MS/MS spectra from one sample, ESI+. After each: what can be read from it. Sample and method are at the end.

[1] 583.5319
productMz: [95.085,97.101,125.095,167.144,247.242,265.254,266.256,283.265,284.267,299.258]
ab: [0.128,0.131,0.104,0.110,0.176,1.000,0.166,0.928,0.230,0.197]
annotation: ["C7H11+","C7H13+",null,"C11H19O+","C18H31+","C18H33O+",null,"C18H35O2+",null,"C18H35O3+"]
ID: Likely formula C36H70O5 ([M+H]+, ion C36H71O5+). Likely class: Fatty Acyls. RT 8.5 min.
Possible structures for C36H70O5 [M+H]+ (probability): 12-(12-hydroxyoctadecanoyloxy)octadecanoic acid, CCCCCCC(O)CCCCCCCCCCC(=O)OC(CCCCCC)CCCCCCCCCCC(=O)O 0.13 | 12-(7-hydroxyoctadecanoyloxy)octadecanoic acid, CCCCCCCCCCCC(O)CCCCCC(=O)OC(CCCCCC)CCCCCCCCCCC(=O)O 0.06 | not listed 0.81

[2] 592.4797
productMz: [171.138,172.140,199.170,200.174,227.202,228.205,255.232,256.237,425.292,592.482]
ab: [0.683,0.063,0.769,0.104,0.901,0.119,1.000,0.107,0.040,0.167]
annotation: ["C10H19O2+",null,"C12H23O2+",null,"C14H27O2+",null,"C16H31O2+",null,null,"precursor"]
ID: Likely formula C32H62O8 ([M+NH4]+, ion C32H66NO8+). RT 7.5 min.
Possible structures for C32H62O8 [M+NH4]+ (probability): CCCCCCCCCCCCCC(=O)OCCOCCOCCOCCOCCOC(=O)CCCCCCC (in silico) 0.20 | CCCCCCCCCCCC(=O)OCCOCCOCCOCCOCCOC(=O)CCCCCCCCC 0.04 | not listed 0.76

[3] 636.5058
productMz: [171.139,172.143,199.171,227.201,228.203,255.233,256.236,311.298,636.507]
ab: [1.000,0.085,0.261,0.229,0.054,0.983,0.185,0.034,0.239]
annotation: ["C10H19O2+",null,"C12H23O2+","C14H27O2+",null,"C16H31O2+",null,null,"precursor"]
ID: Likely formula C34H66O9 ([M+NH4]+, ion C34H70NO9+). RT 7.3 min.
Possible structures for C34H66O9 [M+NH4]+ (probability): CCCCCCCCCCCCCC(=O)OCCOCCOCCOCCOCCOCCOC(=O)CCCCCCC (in silico) 0.20 | CCCCCCCCCCCC(=O)OCCOCCOCCOCCOCCOCCOC(=O)CCCCCCCCC 0.03 | not listed 0.77

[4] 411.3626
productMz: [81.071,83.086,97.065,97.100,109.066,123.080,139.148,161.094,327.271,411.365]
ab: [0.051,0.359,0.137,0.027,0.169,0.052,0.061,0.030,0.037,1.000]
annotation: ["C6H9+","C6H11+","C6H9O+",null,"C7H9O+","C8H11O+","C10H19+",null,"C23H35O+ (loss of C6H12)","precursor"]
ID: Ion formula C29H47O+; adduct and structure open. Likely class: Steroids and steroid derivatives. RT 9.0 min.

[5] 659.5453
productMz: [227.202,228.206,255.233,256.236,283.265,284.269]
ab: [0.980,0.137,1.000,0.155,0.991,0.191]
annotation: ["C14H27O2+",null,"C16H31O2+",null,"C18H35O2+",null]
ID: Ion formula C38H75O8+; adduct and structure open. Another ion of the same compound would help confirm this. RT 8.9 min.

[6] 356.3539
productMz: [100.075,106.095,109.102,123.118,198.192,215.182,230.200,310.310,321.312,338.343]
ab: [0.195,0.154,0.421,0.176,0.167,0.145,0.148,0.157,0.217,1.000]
annotation: [null,null,"C8H13+","C9H15+",null,null,null,"C20H40NO+ (loss of C2H6O)",null,"C22H44NO+ (loss of H2O)"]
ID: Ion formula C22H46NO2+; adduct and structure open. RT 11.9 min.

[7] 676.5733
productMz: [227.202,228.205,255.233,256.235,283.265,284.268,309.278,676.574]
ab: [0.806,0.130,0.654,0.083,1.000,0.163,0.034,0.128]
annotation: ["C14H27O2+",null,"C16H31O2+",null,"C18H35O2+",null,null,"precursor"]
ID: Likely formula C38H74O8 ([M+NH4]+, ion C38H78NO8+). RT 8.9 min.
Possible structures for C38H74O8 [M+NH4]+ (probability): CCCCCCCCCCCCCCCC(=O)OCCOCCOCCOCCOCCOC(=O)CCCCCCCCCCC 0.59 | not listed 0.41

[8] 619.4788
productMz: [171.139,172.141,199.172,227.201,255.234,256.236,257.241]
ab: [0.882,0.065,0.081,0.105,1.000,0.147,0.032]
annotation: ["C10H19O2+",null,null,"C14H27O2+","C16H31O2+",null,null]
ID: Ion formula C34H67O9+; adduct and structure open. Another ion of the same compound would help confirm this. RT 7.3 min.

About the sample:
Organism or sample type: Homo sapiens
MS platform: maXis
Study design: Fecal swab extracts from American Gut participants were profiled by untargeted LC-MS/MS. The design compares people who eat more than 30 types of plants per week with those who eat fewer than 10.
Preparation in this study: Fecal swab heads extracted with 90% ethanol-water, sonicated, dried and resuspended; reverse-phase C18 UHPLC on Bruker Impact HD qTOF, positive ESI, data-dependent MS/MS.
Material: feces (swab extract)
Extract: 90% ethanol-water
Dataset: AMG Veg 500 09222016
Tags: fecal, American Gut, plant eaters
Accession: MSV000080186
